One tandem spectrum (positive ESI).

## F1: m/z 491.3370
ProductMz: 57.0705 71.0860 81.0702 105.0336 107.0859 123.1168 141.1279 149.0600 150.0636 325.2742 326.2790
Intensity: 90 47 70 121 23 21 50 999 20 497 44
Precursor ion composition C29H47O6+; no structure assigned. Retention time: 513 s.
Assigned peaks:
325.2742 C20H37O3+
149.0600 C9H9O2+
141.1279 C9H17O+
105.0336 C7H5O+
81.0702 C6H9+
71.0860 C5H11+
57.0705 C4H9+

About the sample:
Organism or sample type: Homo sapiens
Mass spectrometer: Q Exactive
Method: C18 RP-UHPLC Q Exactive positive
Extract: 50% ethanol
Swab type: S2
Material: feces
Project: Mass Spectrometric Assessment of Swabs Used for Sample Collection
